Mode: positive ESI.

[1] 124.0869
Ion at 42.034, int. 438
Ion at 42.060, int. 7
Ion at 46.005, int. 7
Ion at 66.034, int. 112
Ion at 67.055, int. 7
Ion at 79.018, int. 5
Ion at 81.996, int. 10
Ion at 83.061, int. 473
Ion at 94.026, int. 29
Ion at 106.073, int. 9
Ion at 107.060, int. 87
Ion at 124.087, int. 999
Composition C6H10N3+; not identified further. Elutes at 113.8 min.
Fragment ions: 42.034 = C2H4N+ | 66.034 = C4H4N+ | 83.061 = C4H7N2+ | 107.060 = C6H7N2+ | 124.087 = precursor

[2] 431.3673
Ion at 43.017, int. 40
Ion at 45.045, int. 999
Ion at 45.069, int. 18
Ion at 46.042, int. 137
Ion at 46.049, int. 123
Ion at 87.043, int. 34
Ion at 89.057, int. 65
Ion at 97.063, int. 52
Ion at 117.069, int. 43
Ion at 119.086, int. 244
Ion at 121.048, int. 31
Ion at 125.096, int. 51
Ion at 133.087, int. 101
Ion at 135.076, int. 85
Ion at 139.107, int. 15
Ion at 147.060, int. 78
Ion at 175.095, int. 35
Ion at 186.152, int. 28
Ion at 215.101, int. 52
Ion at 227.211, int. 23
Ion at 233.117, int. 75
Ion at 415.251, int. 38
No confident match or formula. Elutes at 115.1 min.

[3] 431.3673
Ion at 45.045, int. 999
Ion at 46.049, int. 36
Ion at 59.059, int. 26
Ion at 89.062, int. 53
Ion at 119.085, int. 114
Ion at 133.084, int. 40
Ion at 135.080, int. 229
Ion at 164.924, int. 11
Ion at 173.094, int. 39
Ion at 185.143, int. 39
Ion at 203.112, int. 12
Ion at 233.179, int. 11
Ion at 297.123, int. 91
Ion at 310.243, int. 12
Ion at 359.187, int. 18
Unassigned. Elutes at 114.2 min.

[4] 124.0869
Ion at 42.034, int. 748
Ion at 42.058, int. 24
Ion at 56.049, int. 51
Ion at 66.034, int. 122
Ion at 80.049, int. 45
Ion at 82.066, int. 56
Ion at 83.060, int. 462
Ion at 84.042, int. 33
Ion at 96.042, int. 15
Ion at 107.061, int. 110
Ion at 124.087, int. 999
Composition C6H10N3+; not identified further. Elutes at 114.8 min.
Fragment ions: 42.034 = C2H4N+ | 56.049 = C3H6N+ | 66.034 = C4H4N+ | 80.049 = C5H6N+ | 83.060 = C4H7N2+ | 107.061 = C6H7N2+ | 124.087 = precursor

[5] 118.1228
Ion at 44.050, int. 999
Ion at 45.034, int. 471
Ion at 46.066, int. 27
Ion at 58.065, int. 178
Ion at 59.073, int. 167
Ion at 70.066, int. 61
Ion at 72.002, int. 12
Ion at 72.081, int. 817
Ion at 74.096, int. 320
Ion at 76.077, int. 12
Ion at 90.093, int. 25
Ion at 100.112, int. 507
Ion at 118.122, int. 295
[M+H]+, C6H15NO, CCN(CC)CCO, N,N-Diethylethanolamine [level 2] Isomers are not excluded. Belongs to Organic nitrogen compounds / Organonitrogen compounds. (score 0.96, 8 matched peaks). Elutes at 114.7 min.
Fragment ions: 44.050 = C2H6N+ | 45.034 = C2H5O+ | 46.066 = C2H8N+ | 58.065 = C3H8N+ | 70.066 = C4H8N+ | 72.081 = C4H10N+ | 74.096 = C4H12N+ | 100.112 = C6H14N+ | 118.122 = precursor

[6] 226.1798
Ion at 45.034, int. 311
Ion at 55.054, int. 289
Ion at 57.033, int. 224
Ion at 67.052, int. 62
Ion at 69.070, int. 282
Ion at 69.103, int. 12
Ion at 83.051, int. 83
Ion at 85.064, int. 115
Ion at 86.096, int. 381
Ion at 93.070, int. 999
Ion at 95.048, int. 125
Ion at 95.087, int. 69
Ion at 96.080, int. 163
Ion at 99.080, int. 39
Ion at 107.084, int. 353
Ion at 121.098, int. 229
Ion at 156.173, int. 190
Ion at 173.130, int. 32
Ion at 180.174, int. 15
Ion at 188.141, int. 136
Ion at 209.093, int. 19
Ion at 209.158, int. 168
Composition C13H24NO2+; not identified further. Elutes at 114.8 min.
Ranked candidates for C13H20O2 [M+NH4]+: CC(=O)C=CC12OC1(C)CCCC2(C)C, p=11% | other, p=89%
Fragment ions: 45.034 = C2H5O+ | 55.054 = C4H7+ | 57.033 = C3H5O+ | 69.070 = C5H9+ | 85.064 = C5H9O+ | 86.096 = C5H12N+ | 93.070 = C7H9+ | 96.080 = C6H10N+

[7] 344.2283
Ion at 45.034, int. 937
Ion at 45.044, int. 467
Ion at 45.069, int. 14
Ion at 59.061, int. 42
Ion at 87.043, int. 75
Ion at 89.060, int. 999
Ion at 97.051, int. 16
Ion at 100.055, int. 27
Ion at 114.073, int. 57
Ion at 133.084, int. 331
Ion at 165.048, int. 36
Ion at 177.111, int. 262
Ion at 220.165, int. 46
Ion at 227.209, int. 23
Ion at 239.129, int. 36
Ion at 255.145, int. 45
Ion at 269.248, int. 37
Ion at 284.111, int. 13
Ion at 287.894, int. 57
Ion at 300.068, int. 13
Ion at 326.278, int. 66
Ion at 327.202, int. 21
[M+NH4]+ of C14H30O8: heptaethylene glycol, OCCOCCOCCOCCOCCOCCOCCO. Class: Organooxygen compounds. Elutes at 114.3 min.
Ranked candidates for C14H30O8 [M+NH4]+: heptaethylene glycol, OCCOCCOCCOCCOCCOCCOCCO, p=96% | other, p=4%
Fragment ions: 45.034 = C2H5O+ | 87.043 = C4H7O2+ | 89.060 = C4H9O2+ | 177.111 = C8H17O4+ | 255.145 = C10H23O7+

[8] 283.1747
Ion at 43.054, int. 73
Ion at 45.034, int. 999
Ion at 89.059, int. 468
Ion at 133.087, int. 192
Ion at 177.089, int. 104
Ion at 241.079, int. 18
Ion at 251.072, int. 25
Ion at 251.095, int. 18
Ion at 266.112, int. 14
[M+H]+ of C12H26O7: Hexaethylene glycol, OCCOCCOCCOCCOCCOCCO, or an isomer much like it. Class: Organooxygen compounds. Elutes at 115.1 min.
Ranked candidates for C12H26O7 [M+H]+: Hexaethylene glycol, OCCOCCOCCOCCOCCOCCO, p=48% | other, p=52%
Fragment ions: 43.054 = C3H7+ | 45.034 = C2H5O+ | 89.059 = C4H9O2+

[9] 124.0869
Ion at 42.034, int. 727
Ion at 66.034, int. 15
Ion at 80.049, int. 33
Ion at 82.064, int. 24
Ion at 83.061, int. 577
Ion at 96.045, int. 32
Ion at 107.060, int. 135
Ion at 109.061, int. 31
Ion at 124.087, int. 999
Composition C6H10N3+; not identified further. Elutes at 114.3 min.
Fragment ions: 42.034 = C2H4N+ | 80.049 = C5H6N+ | 83.061 = C4H7N2+ | 107.060 = C6H7N2+ | 124.087 = precursor

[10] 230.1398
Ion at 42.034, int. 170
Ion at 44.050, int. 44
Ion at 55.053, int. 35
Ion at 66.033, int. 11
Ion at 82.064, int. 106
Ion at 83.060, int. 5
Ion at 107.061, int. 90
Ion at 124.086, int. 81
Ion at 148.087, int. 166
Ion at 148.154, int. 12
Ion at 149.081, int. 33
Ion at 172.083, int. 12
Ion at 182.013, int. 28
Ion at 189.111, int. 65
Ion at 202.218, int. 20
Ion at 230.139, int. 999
Composition C12H16N5+; not identified further. Class: Diazines. Elutes at 115.0 min.
Fragment ions: 42.034 = C2H4N+ | 44.050 = C2H6N+ | 55.053 = C4H7+ | 66.033 = C4H4N+ | 82.064 = C5H8N+ | 107.061 = C6H7N2+ | 124.086 = C6H10N3+ | 148.087 = C8H10N3+ | 230.139 = precursor

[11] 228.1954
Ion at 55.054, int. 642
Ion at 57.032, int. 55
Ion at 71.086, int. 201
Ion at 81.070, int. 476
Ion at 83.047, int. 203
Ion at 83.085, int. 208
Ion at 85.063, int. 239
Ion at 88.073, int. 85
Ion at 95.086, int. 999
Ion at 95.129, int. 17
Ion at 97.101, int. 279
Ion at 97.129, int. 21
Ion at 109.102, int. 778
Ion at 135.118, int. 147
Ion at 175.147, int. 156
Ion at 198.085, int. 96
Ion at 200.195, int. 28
Composition C13H26NO2+; not identified further. Elutes at 114.1 min.
Fragment ions: 55.054 = C4H7+ | 71.086 = C5H11+ | 81.070 = C6H9+ | 83.085 = C6H11+ | 95.086 = C7H11+ | 97.101 = C7H13+

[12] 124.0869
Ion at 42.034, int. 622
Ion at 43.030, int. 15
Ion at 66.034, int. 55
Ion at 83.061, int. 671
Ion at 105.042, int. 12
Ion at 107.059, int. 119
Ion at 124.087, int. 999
Composition C6H10N3+; not identified further. Elutes at 114.9 min.
Fragment ions: 42.034 = C2H4N+ | 66.034 = C4H4N+ | 83.061 = C4H7N2+ | 124.087 = precursor

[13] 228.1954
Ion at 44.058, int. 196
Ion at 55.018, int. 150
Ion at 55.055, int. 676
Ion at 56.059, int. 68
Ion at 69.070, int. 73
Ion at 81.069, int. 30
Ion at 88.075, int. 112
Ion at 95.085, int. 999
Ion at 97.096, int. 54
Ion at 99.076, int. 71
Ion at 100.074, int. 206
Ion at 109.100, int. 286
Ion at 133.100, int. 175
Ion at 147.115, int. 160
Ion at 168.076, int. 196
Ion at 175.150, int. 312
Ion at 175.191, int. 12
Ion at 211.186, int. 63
Likely formula C13H25NO2 ([M+H]+, ion C13H26NO2+). Elutes at 114.1 min.
Ranked candidates for C13H25NO2 [M+H]+: 1-(heptan-2-ylamino)cyclopentane-1-carboxylic acid, CCCCCC(C)NC1(C(=O)O)CCCC1, p=15% | other, p=85%
Fragment ions: 55.018 = C3H3O+ | 55.055 = C4H7+ | 69.070 = C5H9+ | 88.075 = C4H10NO+ | 95.085 = C7H11+ | 109.100 = C8H13+

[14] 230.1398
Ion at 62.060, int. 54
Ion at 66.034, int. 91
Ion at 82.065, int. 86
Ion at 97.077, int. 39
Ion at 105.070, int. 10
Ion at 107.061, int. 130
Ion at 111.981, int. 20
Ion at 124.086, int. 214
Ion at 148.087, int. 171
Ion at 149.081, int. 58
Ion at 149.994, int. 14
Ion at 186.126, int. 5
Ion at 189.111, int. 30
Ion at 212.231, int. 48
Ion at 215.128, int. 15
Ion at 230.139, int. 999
Composition C12H16N5+; not identified further. Class: Diazines. Elutes at 113.9 min.
Fragment ions: 66.034 = C4H4N+ | 82.065 = C5H8N+ | 97.077 = C5H9N2+ | 105.070 = C8H9+ | 107.061 = C6H7N2+ | 124.086 = C6H10N3+ | 148.087 = C8H10N3+ | 230.139 = precursor

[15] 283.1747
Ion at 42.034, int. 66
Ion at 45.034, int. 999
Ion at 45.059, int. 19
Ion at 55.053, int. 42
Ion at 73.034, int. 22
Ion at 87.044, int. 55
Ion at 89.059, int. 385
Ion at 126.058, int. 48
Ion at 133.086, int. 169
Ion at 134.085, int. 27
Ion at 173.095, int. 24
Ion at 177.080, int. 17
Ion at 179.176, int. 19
[M+H]+ of C12H26O7: Hexaethylene glycol, OCCOCCOCCOCCOCCOCCO, or an isomer much like it. Class: Organooxygen compounds. Elutes at 114.0 min.
Ranked candidates for C12H26O7 [M+H]+: Hexaethylene glycol, OCCOCCOCCOCCOCCOCCO, p=47% | other, p=53%
Fragment ions: 45.034 = C2H5O+ | 87.044 = C4H7O2+ | 89.059 = C4H9O2+ | 133.086 = C6H13O3+

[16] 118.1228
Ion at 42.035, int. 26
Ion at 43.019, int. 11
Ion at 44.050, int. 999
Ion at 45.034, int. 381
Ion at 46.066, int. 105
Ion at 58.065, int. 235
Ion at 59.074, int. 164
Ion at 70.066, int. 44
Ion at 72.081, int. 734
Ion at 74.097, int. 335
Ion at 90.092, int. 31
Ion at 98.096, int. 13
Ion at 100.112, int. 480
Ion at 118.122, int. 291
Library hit: N,N-Diethylethanolamine; C6H15NO; [M+H]+; CCN(CC)CCO. Class: Organic nitrogen compounds > Organonitrogen compounds. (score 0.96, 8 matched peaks). Elutes at 114.8 min.
Fragment ions: 44.050 = C2H6N+ | 45.034 = C2H5O+ | 46.066 = C2H8N+ | 58.065 = C3H8N+ | 70.066 = C4H8N+ | 72.081 = C4H10N+ | 74.097 = C4H12N+ | 100.112 = C6H14N+ | 118.122 = precursor

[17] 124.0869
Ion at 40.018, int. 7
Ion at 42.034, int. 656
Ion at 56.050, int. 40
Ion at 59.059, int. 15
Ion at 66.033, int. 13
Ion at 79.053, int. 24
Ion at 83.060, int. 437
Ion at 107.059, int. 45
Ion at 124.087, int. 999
Composition C6H10N3+; not identified further. Elutes at 114.3 min.
Fragment ions: 42.034 = C2H4N+ | 56.050 = C3H6N+ | 83.060 = C4H7N2+ | 124.087 = precursor

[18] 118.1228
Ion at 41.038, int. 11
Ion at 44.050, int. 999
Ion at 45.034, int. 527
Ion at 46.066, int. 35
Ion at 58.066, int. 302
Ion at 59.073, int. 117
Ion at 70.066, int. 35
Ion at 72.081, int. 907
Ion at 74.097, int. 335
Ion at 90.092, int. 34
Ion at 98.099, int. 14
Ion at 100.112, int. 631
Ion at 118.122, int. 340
[M+H]+, C6H15NO, CCN(CC)CCO, N,N-Diethylethanolamine [level 2] Isomers are not excluded. Class: Organic nitrogen compounds / Organonitrogen compounds. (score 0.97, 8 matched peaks). Elutes at 114.2 min.
Fragment ions: 44.050 = C2H6N+ | 45.034 = C2H5O+ | 46.066 = C2H8N+ | 58.066 = C3H8N+ | 72.081 = C4H10N+ | 74.097 = C4H12N+ | 100.112 = C6H14N+ | 118.122 = precursor

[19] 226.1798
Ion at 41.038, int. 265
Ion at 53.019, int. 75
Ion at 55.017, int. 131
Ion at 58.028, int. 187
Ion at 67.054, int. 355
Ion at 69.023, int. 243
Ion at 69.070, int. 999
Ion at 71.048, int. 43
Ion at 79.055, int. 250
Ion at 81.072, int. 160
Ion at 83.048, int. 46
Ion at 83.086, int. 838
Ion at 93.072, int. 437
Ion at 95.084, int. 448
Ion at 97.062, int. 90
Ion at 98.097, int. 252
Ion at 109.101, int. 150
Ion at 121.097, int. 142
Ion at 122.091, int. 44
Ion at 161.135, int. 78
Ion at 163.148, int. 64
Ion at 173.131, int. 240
Composition C13H24NO2+; not identified further. Elutes at 114.2 min.
Fragment ions: 41.038 = C3H5+ | 58.028 = C2H4NO+ | 67.054 = C5H7+ | 69.070 = C5H9+ | 79.055 = C6H7+ | 83.048 = C5H7O+ | 83.086 = C6H11+ | 109.101 = C8H13+ | 163.148 = C12H19+

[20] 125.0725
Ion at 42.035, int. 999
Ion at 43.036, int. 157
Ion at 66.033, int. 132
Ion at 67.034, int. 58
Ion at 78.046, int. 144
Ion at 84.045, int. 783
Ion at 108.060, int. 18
Unknown. Elutes at 114.6 min.

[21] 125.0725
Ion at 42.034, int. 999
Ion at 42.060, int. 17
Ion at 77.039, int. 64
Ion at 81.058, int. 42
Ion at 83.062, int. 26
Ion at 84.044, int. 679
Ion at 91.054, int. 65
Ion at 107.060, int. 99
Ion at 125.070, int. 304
Composition C6H9N2O+; not identified further. Elutes at 114.0 min.
Fragment ions: 42.034 = C2H4N+ | 84.044 = C4H6NO+ | 107.060 = C6H7N2+ | 125.070 = precursor

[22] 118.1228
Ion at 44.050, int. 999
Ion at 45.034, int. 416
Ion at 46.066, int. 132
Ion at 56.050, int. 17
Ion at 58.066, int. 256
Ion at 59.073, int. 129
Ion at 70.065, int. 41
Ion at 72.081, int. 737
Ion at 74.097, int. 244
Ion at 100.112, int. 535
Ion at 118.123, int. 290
C6H15NO, seen as [M+H]+. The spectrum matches N,N-Diethylethanolamine, CCN(CC)CCO (MSI level 2). Regioisomers cannot be ruled out by MS2. Compound class: Organonitrogen compounds. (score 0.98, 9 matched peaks). Elutes at 114.2 min.
Fragment ions: 44.050 = C2H6N+ | 45.034 = C2H5O+ | 46.066 = C2H8N+ | 58.066 = C3H8N+ | 70.065 = C4H8N+ | 72.081 = C4H10N+ | 74.097 = C4H12N+ | 100.112 = C6H14N+ | 118.123 = precursor

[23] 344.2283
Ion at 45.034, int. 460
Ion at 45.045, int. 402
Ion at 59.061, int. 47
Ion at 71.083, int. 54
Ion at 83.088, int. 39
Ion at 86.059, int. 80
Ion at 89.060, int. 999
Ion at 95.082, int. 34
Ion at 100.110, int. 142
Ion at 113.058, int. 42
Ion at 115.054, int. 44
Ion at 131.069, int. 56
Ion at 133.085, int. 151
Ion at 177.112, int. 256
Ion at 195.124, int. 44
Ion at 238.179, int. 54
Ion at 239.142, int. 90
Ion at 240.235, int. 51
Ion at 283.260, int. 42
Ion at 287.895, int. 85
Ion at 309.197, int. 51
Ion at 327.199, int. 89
[M+NH4]+ of C14H30O8: heptaethylene glycol, OCCOCCOCCOCCOCCOCCOCCO. Class: Organooxygen compounds. Elutes at 115.1 min.
Ranked candidates for C14H30O8 [M+NH4]+: heptaethylene glycol, OCCOCCOCCOCCOCCOCCOCCO, p=93% | other, p=7%
Fragment ions: 45.034 = C2H5O+ | 89.060 = C4H9O2+ | 115.054 = C9H7+ | 131.069 = C6H11O3+ | 133.085 = C6H13O3+ | 177.112 = C8H17O4+

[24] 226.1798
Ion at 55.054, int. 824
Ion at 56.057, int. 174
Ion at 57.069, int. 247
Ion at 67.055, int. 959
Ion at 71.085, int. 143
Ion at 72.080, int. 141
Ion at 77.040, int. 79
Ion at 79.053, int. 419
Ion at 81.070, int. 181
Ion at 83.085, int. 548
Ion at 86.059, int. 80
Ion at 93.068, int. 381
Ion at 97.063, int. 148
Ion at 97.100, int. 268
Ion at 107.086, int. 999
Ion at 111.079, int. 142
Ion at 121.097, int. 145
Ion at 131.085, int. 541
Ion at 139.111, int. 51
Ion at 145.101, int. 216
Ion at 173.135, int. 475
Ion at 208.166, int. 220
Composition C13H24NO2+; not identified further. Elutes at 114.8 min.
Fragment ions: 55.054 = C4H7+ | 57.069 = C4H9+ | 67.055 = C5H7+ | 71.085 = C5H11+ | 72.080 = C4H10N+ | 79.053 = C6H7+ | 81.070 = C6H9+ | 83.085 = C6H11+ | 86.059 = C4H8NO+ | 107.086 = C8H11+ | 131.085 = C10H11+ | 139.111 = C9H15O+ | 145.101 = C11H13+

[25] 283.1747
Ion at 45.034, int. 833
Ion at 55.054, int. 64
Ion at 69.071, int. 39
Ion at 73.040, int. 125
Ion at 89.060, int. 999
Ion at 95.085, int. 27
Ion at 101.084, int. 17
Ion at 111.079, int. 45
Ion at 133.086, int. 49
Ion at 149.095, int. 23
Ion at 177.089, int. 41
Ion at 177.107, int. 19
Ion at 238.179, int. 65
[M+H]+ of C12H26O7: Hexaethylene glycol, OCCOCCOCCOCCOCCOCCO, or an isomer much like it. Class: Organooxygen compounds. Elutes at 114.6 min.
Ranked candidates for C12H26O7 [M+H]+: Hexaethylene glycol, OCCOCCOCCOCCOCCOCCO, p=47% | other, p=53%
Fragment ions: 45.034 = C2H5O+ | 55.054 = C4H7+ | 89.060 = C4H9O2+ | 133.086 = C6H13O3+

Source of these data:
Organism: Homo sapiens
Acquired on: 6545 Q-TOF LC/MS
Dose: 15 uL injection
Project: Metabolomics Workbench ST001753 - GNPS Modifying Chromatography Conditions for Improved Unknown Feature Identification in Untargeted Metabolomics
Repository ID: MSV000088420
